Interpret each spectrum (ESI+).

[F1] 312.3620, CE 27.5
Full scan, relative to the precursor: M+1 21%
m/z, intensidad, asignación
312.3615, 100, C21H46N+ precursor
57.0702, 2, C4H9+
71.0855, 2, C5H11+
164.9296, 2, 
85.1012, 1, C6H13+
78.0876, 1, 
249.1837, 1, 
What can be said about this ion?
Ion formula C21H46N+; adduct and structure open. Class: Organonitrogen compounds. (p = 0.97). Eluted at 532 s.

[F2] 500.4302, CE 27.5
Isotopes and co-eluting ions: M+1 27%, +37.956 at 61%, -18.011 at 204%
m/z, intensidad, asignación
500.4284, 100, C29H58NO5+ precursor
85.0283, 90, C4H5O2+
339.2892, 17, C21H39O3+
60.0811, 16, C3H10N+
145.0493, 15, C6H9O4+
201.1114, 9, C10H17O4+
102.1275, 4, C6H16N+
Which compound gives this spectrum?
Level 3: CAR 22:0;O | C29H57NO5 | [M+H]+. Eluted at 532 s.

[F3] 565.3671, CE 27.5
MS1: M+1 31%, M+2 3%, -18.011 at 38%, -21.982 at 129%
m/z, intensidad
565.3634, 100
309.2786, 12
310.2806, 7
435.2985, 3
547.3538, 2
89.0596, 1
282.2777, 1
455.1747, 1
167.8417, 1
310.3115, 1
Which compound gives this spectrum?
Unassigned. Eluted at 532 s.

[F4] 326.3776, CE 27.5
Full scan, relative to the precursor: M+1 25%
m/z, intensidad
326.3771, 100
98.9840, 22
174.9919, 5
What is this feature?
Unknown. Eluted at 536 s.

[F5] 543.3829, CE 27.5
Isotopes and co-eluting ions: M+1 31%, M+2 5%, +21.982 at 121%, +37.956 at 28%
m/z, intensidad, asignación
149.0741, 100, C5H13N2OS+
336.2888, 96, C21H38NO2+
525.3709, 57, C29H53N2O4S+ (H2O lost)
413.3188, 49, C23H45N2O2S+
294.2787, 26, C19H36NO+
261.1265, 18, 
132.0475, 16, C5H10NOS+
131.0635, 13, C5H11N2S+
265.2519, 10, C18H33O+
114.0370, 9, C5H8NS+
Annotation?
Likely formula C29H54N2O5S ([M+H]+, ion C29H55N2O5S+). Class: Fatty Acyls. (p = 0.92). Eluted at 543 s.
Possible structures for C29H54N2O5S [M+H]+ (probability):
  CCCCCCCCC=CCCCCCCCC(=O)SCCNC(=O)CCNC(=O)C(O)C(C)(C)CO (in silico) (17%)
  none of these (83%)

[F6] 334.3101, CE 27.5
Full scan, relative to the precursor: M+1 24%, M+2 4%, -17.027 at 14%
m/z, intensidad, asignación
317.2824, 100, C22H37O+ (NH3 lost)
81.0698, 69, C6H9+
95.0854, 65, C7H11+
109.1009, 57, C8H13+
123.1167, 45, C9H15+
334.3097, 42, C22H40NO+ precursor
164.9298, 34, 
121.1009, 33, C9H13+
135.1168, 25, C10H15+
67.0544, 25, C5H7+
What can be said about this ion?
Ion formula C22H40NO+; adduct and structure open. (p = 1.00). Eluted at 547 s.

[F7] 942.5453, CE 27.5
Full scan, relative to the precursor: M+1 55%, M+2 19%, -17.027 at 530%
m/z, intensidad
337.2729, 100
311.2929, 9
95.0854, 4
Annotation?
Not annotated. Eluted at 549 s.

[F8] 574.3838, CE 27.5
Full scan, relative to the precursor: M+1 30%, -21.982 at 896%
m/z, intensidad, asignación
104.1068, 100, C5H14NO+
515.3096, 97, C25H49NaO7P+ (C3H9N lost)
86.0963, 19, C5H12N+
146.9818, 18, C2H5NaO4P+
369.3353, 9, C23H45O3+
574.3843, 7, C28H58NNaO7P+ precursor
Which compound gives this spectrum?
Likely formula C28H58NO7P ([M+Na]+, ion C28H58NNaO7P+). Class: Glycerophospholipids. (p = 0.99). Eluted at 556 s.

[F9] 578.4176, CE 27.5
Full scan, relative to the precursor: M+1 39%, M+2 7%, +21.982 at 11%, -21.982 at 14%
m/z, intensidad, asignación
184.0729, 100, 
104.1068, 82, C5H14NO+
164.9205, 15, 
560.4052, 11, C30H59NO6P+ (H2O lost)
578.4219, 9, C30H61NO7P+ precursor
86.0964, 5, C5H12N+
323.2940, 4, C21H39O2+
What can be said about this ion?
LPC 22:1, C30H60NO7P, [M+H]+; lysophosphatidylcholine by its class-specific fragments. Eluted at 556 s.

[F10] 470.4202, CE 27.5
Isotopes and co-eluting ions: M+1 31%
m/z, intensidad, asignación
85.0283, 100, C4H5O2+
470.4196, 83, C28H56NO4+ precursor
60.0811, 17, C3H10N+
102.1277, 13, C6H16N+
411.3460, 11, C25H47O4+ (C3H9N lost)
Identity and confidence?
Level 3: CAR 21:0 | C28H55NO4 | [M+H]+. Eluted at 559 s.

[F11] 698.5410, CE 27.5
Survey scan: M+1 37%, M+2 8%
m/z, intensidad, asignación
311.2935, 100, C20H39O2+
142.9384, 17, 
89.0595, 14, C4H9O2+
133.0856, 9, C6H13O3+
What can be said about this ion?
Likely formula C36H72O11 ([M+NH4]+, ion C36H76NO11+). Class: Fatty Acyls. (p = 0.96). Eluted at 560 s.
Possible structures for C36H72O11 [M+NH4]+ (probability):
  CCCCCCCCCCCCCCCCCC(=O)OCCOCCOCCOCCOCCOCCOCCOCCOCCO (49%)
  none of these (51%)

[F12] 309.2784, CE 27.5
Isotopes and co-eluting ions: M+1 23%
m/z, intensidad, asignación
309.2766, 100, C20H37O2+ precursor
59.0493, 24, C3H7O+
90.9767, 12, 
69.0698, 11, C5H9+
95.0854, 10, C7H11+
83.0852, 10, C6H11+
109.1011, 7, C8H13+
57.0701, 7, C4H9+
164.9305, 7, 
97.1010, 6, C7H13+
Annotation?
Ion formula C20H37O2+; adduct and structure open. (p = 0.99). Eluted at 563 s.

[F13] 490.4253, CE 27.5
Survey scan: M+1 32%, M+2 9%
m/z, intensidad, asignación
165.0907, 100, C10H13O2+
323.2941, 5, C21H39O2+
Identity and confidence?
Ion formula C31H56NO3+; adduct and structure open. Class: Prenol lipids. (p = 0.96). Eluted at 564 s.

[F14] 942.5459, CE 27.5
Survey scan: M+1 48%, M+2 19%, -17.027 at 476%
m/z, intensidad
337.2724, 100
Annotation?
Unknown. Eluted at 566 s.

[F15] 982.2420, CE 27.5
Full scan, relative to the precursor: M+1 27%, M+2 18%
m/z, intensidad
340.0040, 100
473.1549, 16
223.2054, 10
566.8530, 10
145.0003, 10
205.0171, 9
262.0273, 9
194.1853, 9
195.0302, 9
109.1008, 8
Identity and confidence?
No annotation. Eluted at 568 s.

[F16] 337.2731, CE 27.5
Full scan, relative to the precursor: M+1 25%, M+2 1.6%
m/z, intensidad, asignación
337.2727, 100, C21H37O3+ precursor
81.0698, 60, C6H9+
95.0853, 57, C7H11+
67.0543, 40, C5H7+
69.0699, 38, C5H9+
83.0854, 36, C6H11+
109.1010, 34, C8H13+
57.0338, 19, C3H5O+
55.0546, 18, C4H7+
97.1012, 16, C7H13+
Best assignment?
Ion formula C21H37O3+; adduct and structure open. (p = 1.00) May be an in-source fragment of F14. Eluted at 568 s.

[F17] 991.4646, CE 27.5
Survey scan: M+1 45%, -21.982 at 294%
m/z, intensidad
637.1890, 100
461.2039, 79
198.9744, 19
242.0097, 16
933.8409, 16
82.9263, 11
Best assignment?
Not annotated. Eluted at 571 s.

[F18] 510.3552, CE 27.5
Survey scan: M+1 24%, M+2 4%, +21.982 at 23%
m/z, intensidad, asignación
369.3352, 100, C23H45O3+
62.0602, 21, C2H8NO+
104.1062, 5, 
109.1005, 5, C8H13+
102.1281, 4, C6H16N+
338.3397, 4, 
Best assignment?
lysophosphatidylethanolamine; LPE 20:0; C25H52NO7P; [M+H]+. The spectrum gives chain length, not branching or attachment site. Eluted at 572 s.

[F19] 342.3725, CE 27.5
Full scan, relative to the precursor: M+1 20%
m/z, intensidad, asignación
342.3719, 100, C22H48NO+ precursor
58.0654, 15, C3H8N+
324.3629, 10, C22H46N+ (H2O lost)
324.2710, 6, 
69.0699, 2, C5H9+
62.0603, 2, C2H8NO+
71.0854, 2, C5H11+
163.0736, 1, 
150.8057, 1, 
307.0529, 1, 
Identity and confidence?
Ion formula C22H48NO+; adduct and structure open. Class: Organonitrogen compounds. (p = 0.97). Eluted at 572 s.

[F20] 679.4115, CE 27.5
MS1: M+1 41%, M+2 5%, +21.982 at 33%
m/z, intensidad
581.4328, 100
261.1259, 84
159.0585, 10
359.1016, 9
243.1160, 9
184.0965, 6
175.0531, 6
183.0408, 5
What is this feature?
Unassigned. Eluted at 581 s.

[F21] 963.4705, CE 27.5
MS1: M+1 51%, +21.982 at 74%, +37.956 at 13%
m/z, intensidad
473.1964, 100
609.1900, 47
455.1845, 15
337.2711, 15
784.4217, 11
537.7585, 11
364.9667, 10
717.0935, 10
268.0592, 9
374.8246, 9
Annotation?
No annotation. Eluted at 586 s.

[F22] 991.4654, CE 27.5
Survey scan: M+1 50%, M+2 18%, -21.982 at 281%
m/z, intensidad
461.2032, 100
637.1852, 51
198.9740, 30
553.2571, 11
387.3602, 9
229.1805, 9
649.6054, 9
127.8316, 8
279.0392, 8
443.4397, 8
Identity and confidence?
No annotation. Eluted at 587 s.

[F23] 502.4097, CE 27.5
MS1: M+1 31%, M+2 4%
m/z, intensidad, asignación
313.2730, 100, C19H37O3+
229.1429, 86, C12H21O4+
467.3721, 39, C28H51O5+ (H2O + NH3 lost)
109.1010, 36, C8H13+
173.1170, 34, C9H17O3+
95.0855, 8, C7H11+
67.0543, 7, C5H7+
239.2370, 7, C16H31O+
88.1120, 7, 
155.1071, 7, C9H15O2+
Identity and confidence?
Ion formula C28H56NO6+; adduct and structure open. Class: Glycerolipids. (p = 1.00). Eluted at 588 s.

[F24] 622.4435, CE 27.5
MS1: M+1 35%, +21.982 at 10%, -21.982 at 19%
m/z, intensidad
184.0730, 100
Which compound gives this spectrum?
Ion formula C32H65NO8P+; adduct and structure open. Class: Glycerophospholipids. (p = 1.00). Eluted at 589 s.

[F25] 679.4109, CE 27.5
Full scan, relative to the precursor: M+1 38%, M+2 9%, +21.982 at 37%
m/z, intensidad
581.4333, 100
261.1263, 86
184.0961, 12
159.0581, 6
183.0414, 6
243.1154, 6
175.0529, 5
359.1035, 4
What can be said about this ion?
No annotation. Eluted at 592 s.

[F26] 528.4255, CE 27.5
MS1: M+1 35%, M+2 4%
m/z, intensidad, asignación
339.2886, 100, C21H39O3+
229.1429, 97, C12H21O4+
493.3867, 38, C30H53O5+ (H2O + NH3 lost)
173.1170, 35, C9H17O3+
109.1011, 34, C8H13+
67.0544, 12, C5H7+
155.1064, 7, C9H15O2+
95.0854, 7, C7H11+
83.0855, 6, C6H11+
Best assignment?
Likely formula C30H54O6 ([M+NH4]+, ion C30H58NO6+). Class: Glycerolipids. (p = 0.98). Eluted at 595 s.

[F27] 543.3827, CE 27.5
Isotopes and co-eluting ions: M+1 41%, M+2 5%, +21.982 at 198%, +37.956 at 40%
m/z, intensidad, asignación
336.2890, 100, C21H38NO2+
265.2520, 49, C18H33O+
525.3721, 38, C29H53N2O4S+ (H2O lost)
413.3193, 21, C23H45N2O2S+
149.0742, 14, C5H13N2OS+
261.1254, 12, C11H21N2O3S+
132.0474, 11, C5H10NOS+
83.0856, 5, C6H11+
102.1274, 5, C6H16N+
97.1010, 4, C7H13+
Identity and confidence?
Likely formula C29H54N2O5S ([M+H]+, ion C29H55N2O5S+). Class: Fatty Acyls. (p = 0.90). Eluted at 604 s.
Possible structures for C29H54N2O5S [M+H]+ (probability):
  CCCCCCCCC=CCCCCCCCC(=O)SCCNC(=O)CCNC(=O)C(O)C(C)(C)CO (in silico) (17%)
  none of these (83%)

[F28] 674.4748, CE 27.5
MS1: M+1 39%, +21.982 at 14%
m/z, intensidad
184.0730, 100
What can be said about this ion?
[M+H]+ of PC 28:2, C36H68NO8P. (p = 0.93). Eluted at 609 s.

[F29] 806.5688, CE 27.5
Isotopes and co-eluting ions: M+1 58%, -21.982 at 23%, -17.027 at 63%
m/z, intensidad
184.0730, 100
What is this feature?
Level 3: PC 38:6 | C46H80NO8P | [M+H]+. Sum composition; the individual chains are not resolved. Eluted at 614 s.

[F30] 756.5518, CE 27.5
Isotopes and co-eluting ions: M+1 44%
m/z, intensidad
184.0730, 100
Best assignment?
Likely formula C42H78NO8P ([M+H]+, ion C42H79NO8P+). Class: Glycerophospholipids. (p = 0.92). Eluted at 618 s.

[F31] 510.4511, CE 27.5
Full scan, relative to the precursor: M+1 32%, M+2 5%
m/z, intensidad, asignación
85.0283, 100, C4H5O2+
510.4508, 82, C31H60NO4+ precursor
60.0810, 16, C3H10N+
What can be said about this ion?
[M+H]+ of CAR 24:1, C31H59NO4 (rule-based lipid annotation). Eluted at 621 s.

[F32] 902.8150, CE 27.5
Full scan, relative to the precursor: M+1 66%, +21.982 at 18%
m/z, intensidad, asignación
603.5336, 100, C39H71O4+
95.0853, 22, C7H11+
184.0729, 18, 
265.2513, 17, C18H33O+
67.0544, 17, C5H7+
109.1013, 15, C8H13+
548.9551, 14, 
470.5145, 13, 
728.7396, 13, 
614.7595, 12, 
Identity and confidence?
triacylglycerol; TG 54:3; C57H104O6; [M+NH4]+. Eluted at 623 s.

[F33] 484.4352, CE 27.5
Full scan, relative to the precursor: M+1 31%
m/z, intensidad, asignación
85.0283, 100, C4H5O2+
484.4350, 69, C29H58NO4+ precursor
60.0810, 13, C3H10N+
425.3616, 9, C26H49O4+ (C3H9N lost)
Identity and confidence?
Fragments are those of a acylcarnitine. Mass fits CAR 22:0, C29H57NO4, as [M+H]+. Eluted at 625 s.

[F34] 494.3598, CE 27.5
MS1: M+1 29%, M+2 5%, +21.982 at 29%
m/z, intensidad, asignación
322.3460, 100, C22H44N+
340.3564, 45, 
476.3489, 21, 
494.3578, 15, C25H53NO6P+ precursor
420.3222, 9, 
155.0096, 7, C3H8O5P+
What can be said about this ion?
[M+H]+ of LPE O-20:1, C25H52NO6P; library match, given at the level the spectrum supports. Belongs to ether lysophosphatidylethanolamine. Eluted at 634 s.

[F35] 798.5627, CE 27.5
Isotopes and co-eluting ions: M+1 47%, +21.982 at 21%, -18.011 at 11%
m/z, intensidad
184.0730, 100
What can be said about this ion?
[M+H]+ of PC 36:4;O, C44H80NO9P. (p = 0.94). Eluted at 638 s.

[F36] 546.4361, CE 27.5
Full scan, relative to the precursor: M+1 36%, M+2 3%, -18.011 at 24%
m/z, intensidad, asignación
227.1273, 100, C12H19O4+
245.1379, 89, C12H21O5+
341.3043, 74, C21H41O3+
189.1116, 44, C9H17O4+
511.3966, 27, 
125.0958, 27, C8H13O+
97.1009, 13, C7H13+
192.0795, 4, 
57.0701, 4, C4H9+
Identity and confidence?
Best ion formula, uncertain: C30H60NO7+. Eluted at 640 s.

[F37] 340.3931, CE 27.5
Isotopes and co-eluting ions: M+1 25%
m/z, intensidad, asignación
340.3928, 100, C23H50N+ precursor
57.0701, 1, C4H9+
71.0855, 1, C5H11+
85.1009, 1, C6H13+
Identity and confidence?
Ion formula C23H50N+; adduct and structure open. Class: Organonitrogen compounds. (p = 0.95). Eluted at 646 s.

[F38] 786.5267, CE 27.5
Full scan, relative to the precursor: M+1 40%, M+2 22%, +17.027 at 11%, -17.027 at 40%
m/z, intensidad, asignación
337.2728, 100, C21H37O3+
335.2575, 86, C21H35O3+
184.0734, 34, 
81.0699, 9, C6H9+
109.1009, 7, C8H13+
67.0543, 5, C5H7+
95.0856, 4, C7H11+
What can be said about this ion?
[M+H]+ of PS 36:3, C42H76NO10P. (p = 0.95). Eluted at 654 s.

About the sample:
MS platform: Thermo Q Exactive Orbitrap
Sample: run type: pooled QC; method: positive mode; genotype: CHCHD10 S55L Het; sample source: Heart; material: Heart
Title: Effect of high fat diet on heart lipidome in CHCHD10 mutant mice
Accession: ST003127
